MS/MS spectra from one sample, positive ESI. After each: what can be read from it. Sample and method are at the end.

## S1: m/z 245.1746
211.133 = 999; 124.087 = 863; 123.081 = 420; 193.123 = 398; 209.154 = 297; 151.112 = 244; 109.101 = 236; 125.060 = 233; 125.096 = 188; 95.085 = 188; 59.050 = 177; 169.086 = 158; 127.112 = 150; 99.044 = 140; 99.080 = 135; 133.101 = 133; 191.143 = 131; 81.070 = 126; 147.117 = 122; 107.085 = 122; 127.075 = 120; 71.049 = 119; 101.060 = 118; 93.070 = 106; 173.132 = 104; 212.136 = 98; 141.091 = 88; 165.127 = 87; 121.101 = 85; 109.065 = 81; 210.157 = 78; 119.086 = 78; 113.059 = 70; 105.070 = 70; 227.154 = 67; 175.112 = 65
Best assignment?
Ion C13H25O4+, likely [M+H]+ of C13H24O4; structure open. Confidence 0.91. Observed at 2.7 min.
Annotated peaks: 59.050 C3H7O+; 71.049 C4H7O+; 81.070 C6H9+; 93.070 C7H9+; 95.085 C7H11+; 99.044 C5H7O2+; 99.080 C6H11O+; 101.060 C5H9O2+; 105.070 C8H9+; 107.085 C8H11+; 109.065 C7H9O+; 109.101 C8H13+; 113.059 C6H9O2+; 119.086 C9H11+; 121.101 C9H13+; 123.081 C8H11O+; 125.060 C7H9O2+; 125.096 C8H13O+; 127.075 C7H11O2+; 127.112 C8H15O+; 133.101 C10H13+; 141.091 C8H13O2+; 147.117 C11H15+; 151.112 C10H15O+; 165.127 C11H17O+; 173.132 C13H17+; 175.112 C12H15O+; 191.143 C13H19O+; 193.123 C12H17O2+; 209.154 C13H21O2+; 211.133 C12H19O3+

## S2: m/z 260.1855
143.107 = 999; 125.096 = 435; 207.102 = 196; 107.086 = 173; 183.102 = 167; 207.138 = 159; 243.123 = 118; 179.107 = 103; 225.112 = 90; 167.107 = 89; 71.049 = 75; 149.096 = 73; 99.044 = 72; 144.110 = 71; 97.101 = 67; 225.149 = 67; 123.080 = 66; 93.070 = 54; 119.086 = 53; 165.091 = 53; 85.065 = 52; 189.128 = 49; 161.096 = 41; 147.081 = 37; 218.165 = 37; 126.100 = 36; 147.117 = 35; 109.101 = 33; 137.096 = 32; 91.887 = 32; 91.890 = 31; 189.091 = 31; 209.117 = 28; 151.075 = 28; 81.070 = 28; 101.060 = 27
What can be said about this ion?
Ion C13H26NO4+, likely [M+NH4]+ of C13H22O4; structure open. Confidence 0.91. Observed at 2.8 min.
Annotated peaks: 71.049 C4H7O+; 85.065 C5H9O+; 93.070 C7H9+; 97.101 C7H13+; 99.044 C5H7O2+; 107.086 C8H11+; 119.086 C9H11+; 123.080 C8H11O+; 125.096 C8H13O+; 143.107 C8H15O2+; 149.096 C10H13O+; 161.096 C11H13O+; 165.091 C10H13O2+; 167.107 C10H15O2+; 179.107 C11H15O2+; 183.102 C10H15O3+; 189.128 C13H17O+; 207.138 C13H19O2+; 225.149 C13H21O3+

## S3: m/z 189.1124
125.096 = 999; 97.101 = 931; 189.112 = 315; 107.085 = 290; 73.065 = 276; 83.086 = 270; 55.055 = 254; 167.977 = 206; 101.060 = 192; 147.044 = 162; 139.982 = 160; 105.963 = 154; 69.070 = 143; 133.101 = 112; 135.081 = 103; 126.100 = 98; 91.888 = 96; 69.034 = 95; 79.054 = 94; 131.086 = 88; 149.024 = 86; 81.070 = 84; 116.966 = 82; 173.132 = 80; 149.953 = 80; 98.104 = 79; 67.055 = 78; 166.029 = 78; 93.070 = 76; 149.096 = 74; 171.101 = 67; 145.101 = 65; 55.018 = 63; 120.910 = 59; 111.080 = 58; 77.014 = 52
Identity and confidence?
Ion C9H17O4+, likely [M+H]+ of C9H16O4; structure open. Likely class: Fatty Acyls. Confidence 0.93. Observed at 3.1 min.
Annotated peaks: 55.018 C3H3O+; 55.055 C4H7+; 67.055 C5H7+; 69.034 C4H5O+; 69.070 C5H9+; 73.065 C4H9O+; 79.054 C6H7+; 81.070 C6H9+; 83.086 C6H11+; 93.070 C7H9+; 97.101 C7H13+; 101.060 C5H9O2+; 107.085 C8H11+; 111.080 C7H11O+; 125.096 C8H13O+; 135.081 C9H11O+; 171.101 C9H15O3+; 189.112 C9H17O4+ precursor
Ranked candidates for C9H16O4 [M+H]+: Azelaic acid, O=C(O)CCCCCCCC(=O)O (0.48); 3-ethylheptanedioic acid, CCC(CCCC(=O)O)CC(=O)O (0.03); 3,4-dimethylheptanedioic acid, CC(CCC(=O)O)C(C)CC(=O)O (0.03); not listed (0.46)

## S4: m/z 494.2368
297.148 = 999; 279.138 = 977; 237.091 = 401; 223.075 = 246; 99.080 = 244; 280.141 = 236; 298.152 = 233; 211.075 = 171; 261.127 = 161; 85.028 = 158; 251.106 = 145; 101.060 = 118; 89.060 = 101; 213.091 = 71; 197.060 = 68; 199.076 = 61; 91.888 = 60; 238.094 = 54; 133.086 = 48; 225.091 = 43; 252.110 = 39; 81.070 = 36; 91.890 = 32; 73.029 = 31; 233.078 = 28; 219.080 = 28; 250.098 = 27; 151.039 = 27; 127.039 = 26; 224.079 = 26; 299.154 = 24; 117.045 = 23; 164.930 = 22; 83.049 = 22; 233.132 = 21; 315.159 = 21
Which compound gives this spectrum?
Ion C25H36NO9+, likely [M+NH4]+ of C25H32O9; structure open. Confidence 0.97. Observed at 3.2 min.
Annotated peaks: 85.028 C4H5O2+; 89.060 C4H9O2+; 99.080 C6H11O+; 101.060 C5H9O2+; 133.086 C6H13O3+; 197.060 C13H9O2+; 199.076 C13H11O2+; 211.075 C14H11O2+; 213.091 C14H13O2+; 223.075 C15H11O2+; 225.091 C15H13O2+; 237.091 C16H13O2+; 251.106 C17H15O2+; 261.127 C19H17O+; 297.148 C19H21O3+

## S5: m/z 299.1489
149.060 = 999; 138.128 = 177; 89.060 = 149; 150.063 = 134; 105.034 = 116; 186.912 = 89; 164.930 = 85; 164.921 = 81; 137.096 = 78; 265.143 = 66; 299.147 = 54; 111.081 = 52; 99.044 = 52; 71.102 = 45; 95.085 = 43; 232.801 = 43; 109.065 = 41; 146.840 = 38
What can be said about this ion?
Ion formula C15H23O6+; adduct and structure open. This ion alone may not settle the call. Confidence 0.94. Observed at 3.4 min.
Annotated peaks: 89.060 C4H9O2+; 95.085 C7H11+; 99.044 C5H7O2+; 105.034 C7H5O+; 109.065 C7H9O+; 111.081 C7H11O+; 137.096 C9H13O+; 149.060 C9H9O2+; 299.147 C15H23O6+ precursor

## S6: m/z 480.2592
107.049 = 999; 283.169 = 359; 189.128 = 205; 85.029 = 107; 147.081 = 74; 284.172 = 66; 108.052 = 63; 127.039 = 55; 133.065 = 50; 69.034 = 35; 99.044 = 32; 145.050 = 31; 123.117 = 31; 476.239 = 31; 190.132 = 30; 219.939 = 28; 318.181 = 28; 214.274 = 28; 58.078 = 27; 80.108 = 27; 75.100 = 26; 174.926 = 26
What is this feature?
Level 2: 2-[1,7-bis(4-hydroxyphenyl)heptan-3-yloxy]-6-(hydroxymethyl)oxane-3,4,5-triol | C25H34O8 | [M+NH4]+ | OCC1OC(OC(CCCCc2ccc(O)cc2)CCc2ccc(O)cc2)C(O)C(O)C1O Regioisomers cannot be ruled out by MS2. Belongs to Diarylheptanoids. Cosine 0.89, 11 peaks. Observed at 3.4 min.
Annotated peaks: 69.034 C4H5O+; 85.029 C4H5O2+; 107.049 C7H7O+; 127.039 C6H7O3+; 133.065 C9H9O+; 145.050 C6H9O4+; 147.081 C10H11O+; 189.128 C13H17O+; 283.169 C19H23O2+

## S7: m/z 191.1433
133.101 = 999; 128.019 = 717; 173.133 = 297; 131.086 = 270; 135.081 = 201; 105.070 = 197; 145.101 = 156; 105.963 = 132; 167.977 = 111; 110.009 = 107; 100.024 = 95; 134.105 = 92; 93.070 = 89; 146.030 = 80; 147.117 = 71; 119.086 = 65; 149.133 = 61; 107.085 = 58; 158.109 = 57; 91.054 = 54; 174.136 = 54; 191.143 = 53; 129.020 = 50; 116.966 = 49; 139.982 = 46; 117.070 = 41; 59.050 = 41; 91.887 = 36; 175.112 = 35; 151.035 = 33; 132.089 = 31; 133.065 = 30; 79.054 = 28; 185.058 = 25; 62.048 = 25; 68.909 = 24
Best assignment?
Ion formula C13H19O+; adduct and structure open. Confidence 1.00. Observed at 3.5 min.
Annotated peaks: 59.050 C3H7O+; 91.054 C7H7+; 93.070 C7H9+; 105.070 C8H9+; 107.085 C8H11+; 117.070 C9H9+; 119.086 C9H11+; 131.086 C10H11+; 133.101 C10H13+; 135.081 C9H11O+; 145.101 C11H13+; 147.117 C11H15+; 149.133 C11H17+; 173.133 C13H17+; 191.143 C13H19O+ precursor

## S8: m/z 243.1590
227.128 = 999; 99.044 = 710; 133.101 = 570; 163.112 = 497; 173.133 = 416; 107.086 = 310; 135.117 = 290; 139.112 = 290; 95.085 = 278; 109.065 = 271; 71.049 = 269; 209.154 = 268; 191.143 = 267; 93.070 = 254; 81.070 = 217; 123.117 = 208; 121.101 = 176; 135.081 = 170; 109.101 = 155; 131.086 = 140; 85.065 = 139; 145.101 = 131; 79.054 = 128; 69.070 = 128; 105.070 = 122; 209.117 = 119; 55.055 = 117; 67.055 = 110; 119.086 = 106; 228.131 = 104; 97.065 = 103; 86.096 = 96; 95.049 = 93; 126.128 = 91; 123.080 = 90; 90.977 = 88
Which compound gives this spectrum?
Ion C13H23O4+, likely [M+H]+ of C13H22O4; structure open. Confidence 0.78. Observed at 3.5 min.
Annotated peaks: 55.055 C4H7+; 67.055 C5H7+; 69.070 C5H9+; 71.049 C4H7O+; 79.054 C6H7+; 81.070 C6H9+; 85.065 C5H9O+; 93.070 C7H9+; 95.049 C6H7O+; 95.085 C7H11+; 97.065 C6H9O+; 99.044 C5H7O2+; 105.070 C8H9+; 107.086 C8H11+; 109.065 C7H9O+; 109.101 C8H13+; 119.086 C9H11+; 121.101 C9H13+; 123.080 C8H11O+; 123.117 C9H15+; 131.086 C10H11+; 133.101 C10H13+; 135.117 C10H15+; 139.112 C9H15O+; 145.101 C11H13+; 163.112 C11H15O+; 209.117 C12H17O3+; 227.128 C12H19O4+

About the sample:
Organism or sample type: Homo sapiens
Acquired on: Q Exactive
Clinical group: schizophrenia
Material: stool
Method: positive mode, Q Exactive
Dataset: Schizophrenia and aging study
